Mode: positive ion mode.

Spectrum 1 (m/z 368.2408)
major, 20-100%:
368.2407 [C18H35NNaO5+ (precursor)], 194.1153 [C9H17NNaO2+], 81.0193 [CH5O4+]
minor, 0-20%:
351.0219, 350.2300 [C18H33NNaO4+ (H2O lost)], 324.2533, 307.7249, 250.1419 [C12H21NNaO3+], 220.1317 [C11H19NNaO2+], 209.1153 [C10H18NaO3+], 189.1425, 180.0998 [C8H15NNaO2+], 165.1127 [C7H17O4+], 136.0737 [C6H11NNaO+], 133.0714, 108.0420 [C4H7NNaO+], 94.0270 [C3H5NNaO+], 74.1094
ID: Ion C18H35NNaO5+, likely [M+Na]+ of C18H35NO5; structure open. Class: Fatty Acyls. Estimated probability 0.91.

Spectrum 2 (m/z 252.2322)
major, 20-100%:
252.2318 [C16H30NO+ (precursor)], 235.2048, 217.1952 [C16H25+ (H2O + NH3 lost)], 161.1326, 147.1169, 135.1163 [C10H15+], 133.1014 [C10H13+], 121.1014 [C9H13+], 109.1015 [C8H13+], 107.0858 [C8H11+], 97.1014 [C7H13+], 95.0860 [C7H11+], 83.0862 [C6H11+], 81.0704 [C6H9+], 69.0706 [C5H9+], 67.0549 [C5H7+], 57.0708 [C4H9+], 55.0551 [C4H7+]
ID: Composition C16H30NO+; not identified further. Class: Fatty Acyls. Estimated probability 1.00.

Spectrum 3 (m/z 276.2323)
major, 20-100%:
276.2323 [C18H30NO+ (precursor)], 259.2058 [C18H27O+ (NH3 lost)], 241.1953 [C18H25+ (H2O + NH3 lost)], 217.1952 [C16H25+ (C2H5NO lost)], 175.1483 [C13H19+], 171.1171, 161.1326 [C12H17+], 147.1171 [C11H15+], 133.1012 [C10H13+], 121.1015 [C9H13+], 119.0858 [C9H11+], 105.0703 [C8H9+], 93.0704 [C7H9+], 81.0708 [C6H9+]
minor, 0-20%:
185.1330, 107.0861 [C8H11+], 95.0860 [C7H11+], 79.0550 [C6H7+]
ID: Composition C18H30NO+; not identified further. Estimated probability 0.98.

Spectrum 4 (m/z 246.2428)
major, 20-100%:
246.2428 [C14H32NO2+ (precursor)]
minor, 0-20%:
228.2323 [C14H30NO+ (H2O lost)], 186.2224 [C12H28N+ (C2H4O2 lost)], 106.0867, 102.0918, 88.0762, 85.1017 [C6H13+], 70.0659, 57.0706 [C4H9+]
ID: Composition C14H32NO2+; not identified further. Estimated probability 1.00.

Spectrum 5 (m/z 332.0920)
major, 20-100%:
332.0921 [C20H14NO4+ (precursor)]
minor, 0-20%:
330.0777, 317.0684 [C19H11NO4+•], 304.0976 [C19H14NO3+ (CO lost)], 302.0808, 276.1040, 274.0871 [C18H12NO2+ (C2H2O2 lost)], 246.0909
ID: Ion C20H14NO4+, likely [M]+ of C20H14NO4; structure open. Estimated probability 0.82.
Structure candidates for C20H14NO4 [M]+, most likely first: Sanguinarine, C[n+]1cc2c3c(ccc2c2ccc4cc5c(cc4c21)OCO5)OCO3, p=30%; C[n+]1ccc2cc3c(cc2c2cc4ccc5c(c4c1-2)OCO5)OCO3, p=9%; Cc1c2ccc3c(c2c[n+]2ccc4cc5c(cc4c12)OCO5)OCO3, p=4%; C[n+]1cc2cc3c(cc2c2ccc4cc5c(cc4c21)OCO5)OCO3, p=4%; not listed, p=53%

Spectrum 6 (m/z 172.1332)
major, 20-100%:
155.1072 [C9H15O2+ (NH3 lost)], 109.1016 [C8H13+ (CH5NO2 lost)], 67.0551 [C5H7+]
minor, 0-20%:
137.0961 [C9H13O+ (H2O + NH3 lost)], 119.0854 [C9H11+ (2 H2O + NH3 lost)], 111.0809 [C7H11O+ (C2H7NO lost)], 95.0861 [C7H11+ (C2H7NO2 lost)], 81.0706 [C6H9+ (C3H9NO2 lost)]
ID: Composition C9H18NO2+; not identified further. Estimated probability 1.00.

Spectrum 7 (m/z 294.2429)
major, 20-100%:
294.2432 [C18H32NO2+ (precursor)], 277.2164 [C18H29O2+ (NH3 lost)], 259.2060 [C18H27O+ (H2O + NH3 lost)], 241.1952 [C18H25+ (2 H2O + NH3 lost)], 196.1694 [C12H22NO+ (C6H10O lost)], 179.1432 [C12H19O+], 175.1481 [C13H19+], 161.1326 [C12H17+], 151.1117 [C10H15O+], 145.1012 [C11H13+], 135.1173 [C10H15+], 133.1012 [C10H13+], 119.0859 [C9H11+], 99.0810 [C6H11O+], 95.0861 [C7H11+], 93.0704 [C7H9+], 81.0705 [C6H9+], 71.0863 [C5H11+]
ID: Composition C18H32NO2+; not identified further. Estimated probability 0.99.

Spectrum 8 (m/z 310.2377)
major, 20-100%:
293.2110 [C18H29O3+ (NH3 lost)], 292.2270 [C18H30NO2+ (H2O lost)], 212.1647 [C12H22NO2+ (C6H10O lost)], 195.1384 [C12H19O2+], 186.1492 [C10H20NO2+], 71.0864 [C5H11+]
minor, 0-20%:
310.2381 [C18H32NO3+ (precursor)], 275.2010 [C18H27O2+ (H2O + NH3 lost)], 177.1270 [C12H17O+], 149.0962 [C10H13O+], 133.1019 [C10H13+], 121.1013 [C9H13+], 109.1016 [C8H13+], 107.0860 [C8H11+], 99.0809 [C6H11O+], 93.0704 [C7H9+], 81.0706 [C6H9+], 67.0551 [C5H7+]
ID: Composition C18H32NO3+; not identified further. Estimated probability 0.99.

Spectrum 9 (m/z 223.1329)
major, 20-100%:
223.1328 [C13H19O3+ (precursor)], 177.1274 [C12H17O+ (CH2O2 lost)], 57.0708 [C4H9+]
minor, 0-20%:
205.1221 [C13H17O2+ (H2O lost)], 159.1171 [C12H15+ (CH2O2 + H2O lost)], 149.0597 [C9H9O2+ (C4H10O lost)], 135.1169 [C10H15+ (C3H4O3 lost)], 135.0444 [C8H7O2+ (C5H12O lost)], 125.0600 [C7H9O2+ (C6H10O lost)], 119.0853 [C9H11+], 107.0857 [C8H11+], 107.0491 [C7H7O+], 97.0652 [C6H9O+], 83.0494 [C5H7O+], 81.0705 [C6H9+], 69.0706 [C5H9+], 68.9977 [C3HO2+]
ID: Ion C13H19O3+, likely [M+H]+ of C13H18O3; structure open. Estimated probability 0.90.

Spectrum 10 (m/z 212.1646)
major, 20-100%:
195.1381 [C12H19O2+ (NH3 lost)], 159.1169 [C12H15+ (2 H2O + NH3 lost)], 149.1326 [C11H17+ (CH5NO2 lost)], 135.1169 [C10H15+ (C2H7NO2 lost)], 133.1013 [C10H13+ (C2H9NO2 lost)], 121.1017 [C9H13+ (C3H9NO2 lost)], 107.0860 [C8H11+], 95.0860 [C7H11+], 93.0704 [C7H9+], 83.0862 [C6H11+], 81.0705 [C6H9+], 79.0549 [C6H7+], 69.0707 [C5H9+], 67.0550 [C5H7+]
minor, 0-20%:
177.1274 [C12H17O+ (H2O + NH3 lost)], 131.0858 [C10H11+ (C2H11NO2 lost)], 97.0653 [C6H9O+], 91.0547 [C7H7+]
ID: Composition C12H22NO2+; not identified further. Estimated probability 1.00.

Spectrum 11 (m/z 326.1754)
major, 20-100%:
326.1762 [C20H24NO3+ (precursor)], 295.1332 [C19H19O3+ (CH5N lost)], 280.1098 [C18H16O3+•], 265.0863, 264.1149 [C18H16O2+•]
minor, 0-20%:
249.0912 [C17H13O2+ (C3H11NO lost)]
ID: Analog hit: Nantenine | COc1cc2c3c(c1OC)-c1cc4c(cc1CC3N(C)CC2)OCO4 | [M+H]+ | delta -13.9793 | +H2 -O. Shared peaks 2, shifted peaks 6. That gives C20H23NO3 ([M+H]+). Most simply a carbonyl reduced to CH2, position undetermined. Treat the relationship as a lead only.

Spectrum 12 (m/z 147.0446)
major, 20-100%:
147.0448 [C9H7O2+ (precursor)], 119.0499 [C8H7O+ (CO lost)], 91.0553 [C7H7+ (C2O2 lost)]
minor, 0-20%:
93.1047
ID: Composition C9H7O2+; not identified further. Estimated probability 1.00.

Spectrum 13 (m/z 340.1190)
major, 20-100%:
340.1187 [C19H18NO5+ (precursor)], 305.0822 [C19H13O4+ (H2O + NH3 lost)], 275.0713 [C18H11O3+ (CH7NO2 lost)], 247.0759 [C17H11O2+ (C2H7NO3 lost)]
minor, 0-20%:
326.1654, 323.0926 [C19H15O5+ (NH3 lost)], 219.7520, 163.0393 [C9H7O3+], 150.1203, 135.0447 [C8H7O2+]
ID: Composition C19H18NO5+; not identified further. Estimated probability 1.00.

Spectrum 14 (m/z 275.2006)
major, 20-100%:
275.2008 [C18H27O2+ (precursor)], 257.1895, 215.1780, 199.1471, 183.1168, 174.1411 [C13H18+•], 173.1324 [C13H17+], 159.1164 [C12H15+], 157.1012 [C12H13+], 137.0960 [C9H13O+], 135.0803 [C9H11O+], 133.1008 [C10H13+], 121.1013 [C9H13+], 119.0857 [C9H11+], 95.0858 [C7H11+], 93.0706 [C7H9+]
minor, 0-20%:
201.1263, 145.1008 [C11H13+]
ID: Composition C18H27O2+; not identified further. Estimated probability 1.00.

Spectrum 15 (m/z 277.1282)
major, 20-100%:
157.0496 [C7H9O4+]
minor, 0-20%:
203.0917 [C9H15O5+ (C3H6O2 lost)], 139.0029, 133.0496 [C5H9O4+], 129.0184 [C5H5O4+], 115.0393 [C5H7O3+], 105.0186 [C3H5O4+]
ID: Level 2: Triethyl citrate | C12H20O7 | [M+H]+ | CCOC(=O)CC(O)(CC(=O)OCC)C(=O)OCC. Belongs to Organic acids and derivatives > Carboxylic acids and derivatives. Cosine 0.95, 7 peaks.

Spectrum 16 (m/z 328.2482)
major, 20-100%:
294.2427, 266.9151, 265.0860, 178.0859 [C10H12NO2+], 158.9066, 139.1124 [C9H15O+], 109.1015 [C8H13+], 99.0813 [C6H11O+], 95.0860 [C7H11+], 74.0999, 71.0864 [C5H11+]
ID: Composition C18H34NO4+; not identified further. Estimated probability 0.94.

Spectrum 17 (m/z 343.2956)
major, 20-100%:
240.2322 [C15H30NO+]
ID: Lauramidopropyl betaine, C19H39N2O3, [M]+, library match (level 2). SMILES CCCCCCCCCCCC(=O)NCCC[N+](C)(C)CC(=O)O Chain, branch and double-bond positions are not determined. Belongs to Organic acids and derivatives / Carboxylic acids and derivatives.

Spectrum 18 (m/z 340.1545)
major, 20-100%:
340.1547 [C20H22NO4+ (precursor)], 309.1124 [C19H17O4+ (CH5N lost)], 294.0890 [C18H14O4+•], 278.0942 [C18H14O3+•], 275.0708
minor, 0-20%:
323.0920, 305.0814, 279.0675, 263.0708 [C17H11O3+ (C3H11NO lost)], 247.0752 [C17H11O2+ (C3H11NO2 lost)], 135.0444 [C8H7O2+]
ID: Composition C20H22NO4+; not identified further. Class: Aporphines. Estimated probability 1.00.

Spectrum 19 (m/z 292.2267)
major, 20-100%:
292.2268 [C18H30NO2+ (precursor)], 275.2004 [C18H27O2+ (NH3 lost)], 257.1900 [C18H25O+ (H2O + NH3 lost)], 168.1384 [C10H18NO+], 151.1118 [C10H15O+], 133.1014 [C10H13+], 125.0964 [C8H13O+], 123.0810 [C8H11O+], 109.1015 [C8H13+], 107.0861 [C8H11+], 97.1017 [C7H13+], 95.0859 [C7H11+], 93.0704 [C7H9+], 81.0705 [C6H9+], 79.0549 [C6H7+], 67.0550 [C5H7+], 55.0551 [C4H7+], 55.0186 [C3H3O+]
ID: Composition C18H30NO2+; not identified further. Estimated probability 0.92.

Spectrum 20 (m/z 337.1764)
major, 20-100%:
337.1762 [C17H25N2O5+ (precursor)], 217.1548 [C10H21N2O3+], 200.1285 [C10H18NO3+], 199.1443 [C10H19N2O2+], 171.1501 [C9H19N2O+], 154.1229 [C9H16NO+], 121.0288 [C7H5O2+], 88.1128 [C5H14N+]
minor, 0-20%:
319.1650, 153.1394 [C9H17N2+], 98.0606 [C5H8NO+]
ID: Ion C17H25N2O5+, likely [M+H]+ of C17H24N2O5; structure open. Class: Carboxylic acids and derivatives. Estimated probability 0.98.

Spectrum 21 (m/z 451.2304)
major, 20-100%:
451.2303 [C22H36NaO8+ (precursor)]
minor, 0-20%:
395.1682 [C18H28NaO8+ (C4H8 lost)], 298.0984, 190.2291, 74.1003
ID: Composition C22H36NaO8+; not identified further. Estimated probability 0.92.

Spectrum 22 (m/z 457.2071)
major, 20-100%:
209.1542 [C13H21O2+], 191.1435 [C13H19O+], 151.1122 [C10H15O+], 121.1017 [C9H13+], 107.0864 [C8H11+]
minor, 0-20%:
173.1331 [C13H17+], 163.1485 [C12H19+], 149.1330 [C11H17+], 149.0966 [C10H13O+], 147.1174 [C11H15+], 137.0968 [C9H13O+], 135.0811 [C9H11O+], 133.1017 [C10H13+], 125.0967 [C8H13O+], 109.1019 [C8H13+], 95.0863 [C7H11+], 85.0293 [C4H5O2+], 83.0499 [C5H7O+]
ID: Composition C22H33O10+; not identified further. Estimated probability 0.95.

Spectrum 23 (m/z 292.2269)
major, 20-100%:
292.2271 [C18H30NO2+ (precursor)]
minor, 0-20%:
275.2006 [C18H27O2+ (NH3 lost)], 177.1275 [C12H17O+], 151.1117 [C10H15O+], 151.0755 [C9H11O2+], 140.1074 [C8H14NO+], 123.0805 [C8H11O+], 121.0651 [C8H9O+], 107.0861 [C8H11+], 107.0493 [C7H7O+], 105.0708 [C8H9+], 95.0860 [C7H11+], 93.0702 [C7H9+], 81.0704 [C6H9+], 79.0551 [C6H7+], 71.0863 [C5H11+], 69.0706 [C5H9+], 67.0550 [C5H7+]
ID: Tentative composition C18H30NO2+. Estimated probability 0.71.

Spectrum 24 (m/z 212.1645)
major, 20-100%:
195.1379 [C12H19O2+ (NH3 lost)], 177.1275 [C12H17O+ (H2O + NH3 lost)], 159.1170 [C12H15+ (2 H2O + NH3 lost)], 149.1327 [C11H17+ (CH5NO2 lost)], 135.1168 [C10H15+ (C2H7NO2 lost)], 133.1015 [C10H13+ (C2H9NO2 lost)], 121.1016 [C9H13+ (C3H9NO2 lost)], 107.0861 [C8H11+], 95.0862 [C7H11+], 93.0705 [C7H9+], 83.0860 [C6H11+], 81.0705 [C6H9+], 79.0549 [C6H7+], 67.0551 [C5H7+]
minor, 0-20%:
117.0702 [C9H9+ (C3H13NO2 lost)], 97.0654 [C6H9O+], 91.0547 [C7H7+], 69.0707 [C5H9+]
ID: Composition C12H22NO2+; not identified further. Estimated probability 1.00.

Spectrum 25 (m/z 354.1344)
major, 20-100%:
354.1338 [C20H20NO5+ (precursor)]
minor, 0-20%:
339.1464, 336.1233 [C20H18NO4+ (H2O lost)], 324.1237, 323.0913 [C19H15O5+ (CH5N lost)], 305.0810 [C19H13O4+ (CH7NO lost)], 275.0706 [C18H11O3+ (C2H9NO2 lost)], 265.0862 [C17H13O3+ (C3H7NO2 lost)], 247.0757 [C17H11O2+], 235.0754, 206.0814 [C11H12NO3+], 190.0867 [C11H12NO2+], 189.0787 [C11H11NO2+•], 188.0708 [C11H10NO2+], 165.0548 [C9H9O3+], 149.0599 [C9H9O2+], 135.0442 [C8H7O2+], 119.0495
ID: [M+H]+ of Protopine (C20H19NO5); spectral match. C1Cc2cc3c(cc2C(=O)Cc2ccc4c(c2CN1C)OCO4)OCO3 Could also be 3-methyl-8,10,20,22-tetraoxa-3-azapentacyclo[15.7.0.0,.0,.0,]tetracosa-1(17),5,7(11),12,18,23-hexaen-14-one (CN1Cc2cc3c(cc2CCC(=O)c2cc4c(cc2C1)OCO4)OCO3). Compound class: Alkaloids and derivatives > Protopine alkaloids. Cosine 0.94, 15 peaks.

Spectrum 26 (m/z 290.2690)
major, 20-100%:
290.2690 [C16H36NO3+ (precursor)], 242.2478 [C15H32NO+ (CH4O2 lost)]
minor, 0-20%:
272.2582 [C16H34NO2+ (H2O lost)], 122.0813 [C4H12NO3+], 118.0863 [C5H12NO2+], 88.0763 [C4H10NO+], 74.0608 [C3H8NO+], 71.0863 [C5H11+], 58.0661 [C3H8N+], 57.0706 [C4H9+], 56.0503 [C3H6N+]
ID: Ion C16H36NO3+, likely [M+H]+ of C16H35NO3; structure open. Class: Organonitrogen compounds. Estimated probability 0.90.
Structure candidates for C16H35NO3 [M+H]+, most likely first: N,N-bis(2-hydroxyethyl)dodecan-1-amine oxide, CCCCCCCCCCCC[N+]([O-])(CCO)CCO, p=49%; not listed, p=51%

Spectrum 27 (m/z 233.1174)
major, 20-100%:
233.1181 [C14H17O3+ (precursor)], 215.1064 [C14H15O2+ (H2O lost)], 197.0959 [C14H13O+ (2 H2O lost)], 187.1118 [C13H15O+ (CH2O2 lost)], 173.0966 [C12H13O+ (C2H4O2 lost)], 169.1016 [C13H13+ (CH2O2 + H2O lost)], 163.1121 [C11H15O+ (C3H2O2 lost)], 159.1175 [C12H15+ (C2H2O3 lost)], 145.1014 [C11H13+ (C3H4O3 lost)], 121.0654 [C8H9O+], 119.0497 [C8H7O+], 105.0707 [C8H9+]
minor, 0-20%:
205.1240, 179.0858 [C14H11+ (3 H2O lost)], 131.0860 [C10H11+], 93.0708 [C7H9+], 91.0549 [C7H7+], 79.0551 [C6H7+]
ID: Composition C14H17O3+; not identified further. Estimated probability 1.00.

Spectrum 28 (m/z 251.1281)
major, 20-100%:
236.0837, 233.1181 [C14H17O3+ (H2O lost)], 215.1070 [C14H15O2+ (2 H2O lost)], 205.1231 [C13H17O2+ (CH2O2 lost)], 197.0967 [C14H13O+ (3 H2O lost)], 187.1120 [C13H15O+ (CH2O2 + H2O lost)], 173.0967 [C12H13O+ (C2H6O3 lost)], 163.1119 [C11H15O+ (C3H4O3 lost)], 159.1172 [C12H15+ (C2H4O4 lost)], 145.1017 [C11H13+], 139.0760 [C8H11O2+], 127.0763, 121.0651 [C8H9O+], 109.0654 [C7H9O+], 105.0707 [C8H9+], 95.0497 [C6H7O+], 93.0708 [C7H9+], 81.0707 [C6H9+]
ID: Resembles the [M+H]+ spectrum of Damsin (C=C1C(=O)OC2C1CCC(C)C1CCC(=O)C12C, m/z 249.1485); the precursor differs by +O -CH2. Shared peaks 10, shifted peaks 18. Formula C14H18O4, [M+H]+. Treat the relationship as a lead only.

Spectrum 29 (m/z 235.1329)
major, 20-100%:
235.1328 [C14H19O3+ (precursor)], 179.0701 [C10H11O3+ (C4H8 lost)], 57.0707 [C4H9+]
minor, 0-20%:
217.1228 [C14H17O2+ (H2O lost)], 162.9509, 162.0670, 161.0595 [C10H9O2+ (C4H10O lost)], 102.8918, 99.8552, 72.0107, 66.8932
ID: Ion C14H19O3+, likely [M+H]+ of C14H18O3; structure open. Estimated probability 0.93.
Structure candidates for C14H18O3 [M+H]+, most likely first: 7-tert-butyl-5,8-dihydroxy-3,4-dihydro-2H-naphthalen-1-one, CC(C)(C)c1cc(O)c2c(c1O)C(=O)CCC2, p=9%; 1-(3-acetyl-5-tert-butyl-2-hydroxyphenyl)ethanone, CC(=O)c1cc(C(C)(C)C)cc(C(C)=O)c1O, p=4%; CC(C)(C)c1cc(C(=O)O)c(O)c2c1CCC2, p=4%; not listed, p=83%
